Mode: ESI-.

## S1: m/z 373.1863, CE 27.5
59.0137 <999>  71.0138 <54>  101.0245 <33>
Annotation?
Likely formula C18H30O8 ([M-H]-, ion C18H29O8-).
Fragment ions: 59.0137: C2H3O2-; 71.0138: C3H3O2-

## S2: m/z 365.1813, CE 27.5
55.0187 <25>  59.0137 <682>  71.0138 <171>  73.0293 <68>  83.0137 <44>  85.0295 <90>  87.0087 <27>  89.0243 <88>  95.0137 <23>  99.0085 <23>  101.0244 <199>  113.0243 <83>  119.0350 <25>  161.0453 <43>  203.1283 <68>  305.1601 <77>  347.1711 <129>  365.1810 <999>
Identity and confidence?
Ion formula C16H29O9-; adduct and structure open.
Fragment ions: 59.0137: C2H3O2-; 71.0138: C3H3O2-; 73.0293: C3H5O2-; 83.0137: C4H3O2-; 85.0295: C4H5O2-; 89.0243: C3H5O3-; 101.0244: C4H5O3-; 113.0243: C5H5O3-; 161.0453: C6H9O5-; 347.1711: C16H27O8-; 365.1810: C16H29O9- precursor

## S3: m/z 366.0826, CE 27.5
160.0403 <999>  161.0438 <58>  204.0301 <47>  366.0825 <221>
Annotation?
Likely formula C16H17NO9 ([M-H]-, ion C16H16NO9-).
Chance of each structure for C16H17NO9 [M-H]-: 0.35 Xanthurenate-8-O-glucoside, O=C(O)c1cc(O)c2cccc(OC3OC(CO)C(O)C(O)C3O)c2n1; 0.16 Zeanoside B, O=C(O)c1cc(=O)[nH]c2c(OC3OC(CO)C(O)C(O)C3O)cccc12; 0.03 O=C(O)c1cc(OC2OC(CO)C(O)C(O)C2O)nc2c(O)cccc12 (in silico); 0.46 something else
Fragment ions: 160.0403: C9H6NO2-; 204.0301: C10H6NO4-; 366.0825: C16H16NO9- precursor

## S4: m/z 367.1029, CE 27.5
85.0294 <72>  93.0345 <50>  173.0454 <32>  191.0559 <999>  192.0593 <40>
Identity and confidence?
C17H20O9, seen as [M-H]-. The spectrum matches 3-O-Feruloylquinic acid, COc1cc(C=CC(=O)OC2CC(O)(C(=O)O)CC(O)C2O)ccc1O (MSI level 2). Ambiguous: 4-Feruloylquinic acid (COc1cc(C=CC(=O)OC2C(O)CC(O)(C(=O)O)CC2O)ccc1O) fits too.
Fragment ions: 85.0294: C4H5O2-; 93.0345: C6H5O-; 173.0454: C7H9O5-; 191.0559: C7H11O6-

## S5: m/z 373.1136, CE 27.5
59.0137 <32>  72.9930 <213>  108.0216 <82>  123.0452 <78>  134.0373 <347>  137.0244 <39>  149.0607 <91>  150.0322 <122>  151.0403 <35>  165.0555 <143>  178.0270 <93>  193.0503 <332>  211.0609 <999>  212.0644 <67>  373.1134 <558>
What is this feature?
Likely formula C16H22O10 ([M-H]-, ion C16H21O10-).
Fragment ions: 72.9930: C2HO3-; 123.0452: C7H7O2-; 134.0373: C8H6O2-•; 149.0607: C9H9O2-; 150.0322: C8H6O3-•; 165.0555: C9H9O3-; 193.0503: C10H9O4-; 211.0609: C10H11O5-; 373.1134: C16H21O10- precursor

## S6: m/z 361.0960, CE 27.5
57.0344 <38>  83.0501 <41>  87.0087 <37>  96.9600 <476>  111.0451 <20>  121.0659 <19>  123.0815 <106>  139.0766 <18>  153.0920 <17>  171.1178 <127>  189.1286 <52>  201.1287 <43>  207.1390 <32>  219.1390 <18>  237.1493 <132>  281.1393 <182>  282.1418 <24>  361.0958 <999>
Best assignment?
Likely formula C15H22O8S ([M-H]-, ion C15H21O8S-).
Fragment ions: 57.0344: C3H5O-; 83.0501: C5H7O-; 87.0087: C3H3O3-; 96.9600: HO4S-; 111.0451: C6H7O2-; 123.0815: C8H11O-; 171.1178: C13H15-; 189.1286: C13H17O-; 201.1287: C14H17O-; 207.1390: C13H19O2-; 237.1493: C14H21O3-; 281.1393: C15H21O5-; 361.0958: C15H21O8S- precursor

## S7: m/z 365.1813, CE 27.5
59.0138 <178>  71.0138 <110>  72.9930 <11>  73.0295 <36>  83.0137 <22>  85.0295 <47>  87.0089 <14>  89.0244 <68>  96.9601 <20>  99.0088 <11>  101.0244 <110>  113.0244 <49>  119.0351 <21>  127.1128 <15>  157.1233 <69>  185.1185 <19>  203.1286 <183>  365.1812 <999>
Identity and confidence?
Likely formula C16H30O9 ([M-H]-, ion C16H29O9-).
Fragment ions: 59.0138: C2H3O2-; 71.0138: C3H3O2-; 72.9930: C2HO3-; 73.0295: C3H5O2-; 83.0137: C4H3O2-; 85.0295: C4H5O2-; 87.0089: C3H3O3-; 89.0244: C3H5O3-; 99.0088: C4H3O3-; 101.0244: C4H5O3-; 113.0244: C5H5O3-; 119.0351: C4H7O4-; 127.1128: C8H15O-; 157.1233: C9H17O2-; 185.1185: C10H17O3-; 203.1286: C10H19O4-; 365.1812: C16H29O9- precursor

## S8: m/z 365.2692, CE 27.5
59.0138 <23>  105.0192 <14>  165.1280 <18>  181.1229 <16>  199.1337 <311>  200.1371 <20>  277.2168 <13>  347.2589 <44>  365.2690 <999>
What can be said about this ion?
Ion formula C22H37O4-; adduct and structure open.
Fragment ions: 59.0138: C2H3O2-; 105.0192: C3H5O4-; 165.1280: C11H17O-; 181.1229: C11H17O2-; 199.1337: C11H19O3-; 347.2589: C22H35O3-; 365.2690: C22H37O4- precursor

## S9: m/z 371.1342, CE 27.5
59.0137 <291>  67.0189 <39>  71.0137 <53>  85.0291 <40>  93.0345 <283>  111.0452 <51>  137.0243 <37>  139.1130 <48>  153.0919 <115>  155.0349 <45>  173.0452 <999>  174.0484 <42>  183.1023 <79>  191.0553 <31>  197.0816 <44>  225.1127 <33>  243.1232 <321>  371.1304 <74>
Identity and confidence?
Likely formula C17H24O9 ([M-H]-, ion C17H23O9-).
Fragment ions: 59.0137: C2H3O2-; 71.0137: C3H3O2-; 85.0291: C4H5O2-; 93.0345: C6H5O-; 111.0452: C6H7O2-; 139.1130: C9H15O-; 153.0919: C9H13O2-; 155.0349: C7H7O4-; 173.0452: C7H9O5-; 183.1023: C10H15O3-; 197.0816: C10H13O4-

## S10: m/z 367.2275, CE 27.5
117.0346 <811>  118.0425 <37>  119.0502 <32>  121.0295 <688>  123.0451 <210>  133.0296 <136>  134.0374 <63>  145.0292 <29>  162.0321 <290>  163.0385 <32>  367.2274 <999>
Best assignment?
Likely formula C24H32O3 ([M-H]-, ion C24H31O3-).
Chance of each structure for C24H32O3 [M-H]-: 0.10 CC(C)=CCCC(C)=CCCC(C)=CCOC(=O)C=Cc1ccc(O)cc1; 0.90 something else
Fragment ions: 117.0346: C8H5O-; 121.0295: C7H5O2-; 123.0451: C7H7O2-; 133.0296: C8H5O2-; 162.0321: C9H6O3-•; 367.2274: C24H31O3- precursor

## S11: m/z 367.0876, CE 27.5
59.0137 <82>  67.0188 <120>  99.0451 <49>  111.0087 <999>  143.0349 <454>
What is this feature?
Likely formula C13H20O12 ([M-H]-, ion C13H19O12-).
Fragment ions: 59.0137: C2H3O2-; 67.0188: C4H3O-; 99.0451: C5H7O2-; 111.0087: C5H3O3-; 143.0349: C6H7O4-

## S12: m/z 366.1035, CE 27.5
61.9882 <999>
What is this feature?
Not annotated.

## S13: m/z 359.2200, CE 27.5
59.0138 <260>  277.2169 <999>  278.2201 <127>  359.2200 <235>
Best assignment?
Unassigned.

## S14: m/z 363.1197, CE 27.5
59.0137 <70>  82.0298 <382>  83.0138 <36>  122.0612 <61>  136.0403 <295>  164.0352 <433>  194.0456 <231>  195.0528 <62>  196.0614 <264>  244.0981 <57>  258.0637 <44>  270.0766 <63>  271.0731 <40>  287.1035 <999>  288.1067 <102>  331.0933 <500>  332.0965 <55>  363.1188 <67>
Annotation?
Likely formula C17H20N2O7 ([M-H]-, ion C17H19N2O7-).
Fragment ions: 59.0137: C2H3O2-; 82.0298: C4H4NO-; 122.0612: C7H8NO-; 136.0403: C7H6NO2-; 164.0352: C8H6NO3-; 194.0456: C9H8NO4-; 196.0614: C9H10NO4-; 244.0981: C14H14NO3-; 271.0731: C14H11N2O4-; 287.1035: C15H15N2O4-; 331.0933: C16H15N2O6-; 363.1188: C17H19N2O7- precursor

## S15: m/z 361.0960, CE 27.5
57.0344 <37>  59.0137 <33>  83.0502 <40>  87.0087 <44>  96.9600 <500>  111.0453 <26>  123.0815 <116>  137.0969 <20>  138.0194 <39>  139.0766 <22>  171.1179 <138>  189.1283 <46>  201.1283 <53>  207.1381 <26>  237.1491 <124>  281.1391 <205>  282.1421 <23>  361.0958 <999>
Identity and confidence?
Likely formula C15H22O8S ([M-H]-, ion C15H21O8S-).
Fragment ions: 57.0344: C3H5O-; 59.0137: C2H3O2-; 83.0502: C5H7O-; 87.0087: C3H3O3-; 96.9600: HO4S-; 111.0453: C6H7O2-; 123.0815: C8H11O-; 137.0969: C9H13O-; 139.0766: C8H11O2-; 171.1179: C13H15-; 189.1283: C13H17O-; 201.1283: C14H17O-; 361.0958: C15H21O8S- precursor

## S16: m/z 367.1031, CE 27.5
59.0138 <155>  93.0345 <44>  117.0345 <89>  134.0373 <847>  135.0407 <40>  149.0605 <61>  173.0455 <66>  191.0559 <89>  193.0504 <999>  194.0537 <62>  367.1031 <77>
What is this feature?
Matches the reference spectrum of 3-O-Feruloylquinic acid. Formula C17H20O9, ion [M-H]-, structure COc1cc(C=CC(=O)OC2CC(O)(C(=O)O)CC(O)C2O)ccc1O. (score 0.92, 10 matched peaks).
Fragment ions: 93.0345: C6H5O-; 117.0345: C8H5O-; 134.0373: C8H6O2-•; 149.0605: C9H9O2- (piece *C=Cc1ccc(O)c(OC)c1); 173.0455: C7H9O5- (piece *C1CC(O)(C(=O)O)CC(O)C1O); 191.0559: C7H11O6- quinate; 193.0504: C10H9O4- (piece *OC(=O)C=Cc1ccc(O)c(OC)c1); 367.1031: C17H19O9- precursor

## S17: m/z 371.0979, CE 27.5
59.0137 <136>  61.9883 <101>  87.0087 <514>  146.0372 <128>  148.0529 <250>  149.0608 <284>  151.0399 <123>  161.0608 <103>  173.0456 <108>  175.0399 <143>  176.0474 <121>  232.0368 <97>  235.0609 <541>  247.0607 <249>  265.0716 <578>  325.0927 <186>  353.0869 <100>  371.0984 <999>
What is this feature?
Ion formula C16H19O10-; adduct and structure open.
Fragment ions: 59.0137: C2H3O2-; 87.0087: C3H3O3-; 146.0372: C9H6O2-•; 148.0529: C9H8O2-•; 149.0608: C9H9O2-; 151.0399: C8H7O3-; 161.0608: C10H9O2-; 173.0456: C7H9O5-; 175.0399: C10H7O3-; 176.0474: C10H8O3-•; 235.0609: C12H11O5-; 265.0716: C13H13O6-; 325.0927: C15H17O8-; 371.0984: C16H19O10- precursor

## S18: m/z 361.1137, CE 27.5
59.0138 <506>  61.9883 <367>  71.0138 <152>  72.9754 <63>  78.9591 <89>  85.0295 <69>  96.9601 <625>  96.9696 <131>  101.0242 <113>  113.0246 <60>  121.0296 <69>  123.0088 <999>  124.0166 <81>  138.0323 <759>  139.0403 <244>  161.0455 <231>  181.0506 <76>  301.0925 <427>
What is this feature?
Ion formula C15H21O10-; adduct and structure open. Likely class: Organooxygen compounds.
Fragment ions: 59.0138: C2H3O2-; 71.0138: C3H3O2-; 85.0295: C4H5O2-; 101.0242: C4H5O3-; 113.0246: C5H5O3-; 121.0296: C7H5O2-; 138.0323: C7H6O3-•; 139.0403: C7H7O3-; 161.0455: C6H9O5-; 181.0506: C9H9O4-

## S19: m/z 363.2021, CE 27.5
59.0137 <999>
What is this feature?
Ion formula C17H31O8-; adduct and structure open.
Fragment ions: 59.0137: C2H3O2-

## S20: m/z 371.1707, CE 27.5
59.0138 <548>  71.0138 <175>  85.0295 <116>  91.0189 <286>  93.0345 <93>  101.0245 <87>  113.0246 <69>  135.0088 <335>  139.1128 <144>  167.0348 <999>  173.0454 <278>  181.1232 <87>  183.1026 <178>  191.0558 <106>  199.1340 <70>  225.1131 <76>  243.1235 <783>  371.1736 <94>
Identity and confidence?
Ion formula C18H27O8-; adduct and structure open.
Fragment ions: 59.0138: C2H3O2-; 71.0138: C3H3O2-; 85.0295: C4H5O2-; 93.0345: C6H5O-; 101.0245: C4H5O3-; 113.0246: C5H5O3-; 139.1128: C9H15O-; 167.0348: C8H7O4-; 173.0454: C7H9O5-; 181.1232: C11H17O2-; 183.1026: C10H15O3-; 191.0558: C7H11O6-; 199.1340: C11H19O3-; 225.1131: C12H17O4-; 243.1235: C12H19O5-; 371.1736: C18H27O8- precursor

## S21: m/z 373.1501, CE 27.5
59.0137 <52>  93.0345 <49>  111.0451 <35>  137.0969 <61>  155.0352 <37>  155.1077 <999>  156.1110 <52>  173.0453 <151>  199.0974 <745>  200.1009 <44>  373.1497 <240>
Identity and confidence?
Likely formula C17H26O9 ([M-H]-, ion C17H25O9-). Likely class: Organooxygen compounds.
Fragment ions: 59.0137: C2H3O2-; 93.0345: C6H5O-; 137.0969: C9H13O-; 155.1077: C9H15O2-; 173.0453: C7H9O5-; 199.0974: C10H15O4-; 373.1497: C17H25O9- precursor

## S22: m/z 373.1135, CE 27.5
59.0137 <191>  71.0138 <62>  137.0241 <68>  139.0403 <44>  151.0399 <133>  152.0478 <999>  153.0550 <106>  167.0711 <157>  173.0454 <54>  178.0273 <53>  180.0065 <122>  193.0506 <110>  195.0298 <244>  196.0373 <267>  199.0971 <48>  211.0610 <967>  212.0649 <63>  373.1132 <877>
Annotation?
Likely formula C16H22O10 ([M-H]-, ion C16H21O10-).
Fragment ions: 59.0137: C2H3O2-; 71.0138: C3H3O2-; 137.0241: C7H5O3-; 139.0403: C7H7O3-; 151.0399: C8H7O3-; 152.0478: C8H8O3-•; 167.0711: C9H11O3-; 173.0454: C7H9O5-; 193.0506: C10H9O4-; 195.0298: C9H7O5-; 196.0373: C9H8O5-•; 211.0610: C10H11O5-; 373.1132: C16H21O10- precursor

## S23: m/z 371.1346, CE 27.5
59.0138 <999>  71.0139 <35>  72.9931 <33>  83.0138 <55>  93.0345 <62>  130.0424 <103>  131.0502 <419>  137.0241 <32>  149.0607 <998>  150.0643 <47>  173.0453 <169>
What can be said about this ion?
Ion formula C17H23O9-; adduct and structure open.
Chance of each structure for C15H20O7 [M+CH3COO]-: 0.25 OCC=Cc1ccc(OC2OC(CO)C(O)C(O)C2O)cc1; 0.75 something else
Fragment ions: 59.0138: C2H3O2-; 83.0138: C4H3O2-; 93.0345: C6H5O-; 130.0424: C9H6O-•; 131.0502: C9H7O-; 149.0607: C9H9O2-; 173.0453: C7H9O5-

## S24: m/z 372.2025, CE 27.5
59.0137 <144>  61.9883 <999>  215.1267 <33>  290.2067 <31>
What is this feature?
Ion formula C18H30NO7-; adduct and structure open.
Fragment ions: 59.0137: C2H3O2-

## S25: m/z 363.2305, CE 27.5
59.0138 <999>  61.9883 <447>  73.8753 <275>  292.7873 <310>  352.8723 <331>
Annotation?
Not annotated.

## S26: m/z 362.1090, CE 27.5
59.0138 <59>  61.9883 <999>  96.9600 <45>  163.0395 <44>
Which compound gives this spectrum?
No confident match or formula.

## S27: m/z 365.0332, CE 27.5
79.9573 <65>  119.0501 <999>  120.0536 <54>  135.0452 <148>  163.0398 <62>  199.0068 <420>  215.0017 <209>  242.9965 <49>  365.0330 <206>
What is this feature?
Likely formula C16H14O8S ([M-H]-, ion C16H13O8S-).
Chance of each structure for C16H14O8S [M-H]-: 0.13 O=C(OC(Cc1ccc(OS(=O)(=O)O)cc1)C(=O)O)c1ccccc1 (in silico); 0.03 O=C(OC(Cc1cccc(OS(=O)(=O)O)c1)C(=O)O)c1ccccc1 (in silico); 0.84 something else
Fragment ions: 119.0501: C8H7O-; 135.0452: C8H7O2-; 163.0398: C9H7O3-; 199.0068: C8H7O4S-; 215.0017: C8H7O5S-; 242.9965: C9H7O6S-; 365.0330: C16H13O8S- precursor

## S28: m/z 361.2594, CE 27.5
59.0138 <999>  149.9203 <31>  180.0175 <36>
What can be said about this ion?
Ion formula C19H37O6-; adduct and structure open.
Fragment ions: 59.0138: C2H3O2-

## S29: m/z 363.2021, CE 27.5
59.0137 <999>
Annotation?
Ion formula C17H31O8-; adduct and structure open.
Fragment ions: 59.0137: C2H3O2-

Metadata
Species named by the depositors: Calystegia hederacea
MS platform: Q Exactive
Project: Reference metabolome of Calystegia hederacea, several tissues, redundant spectra removed
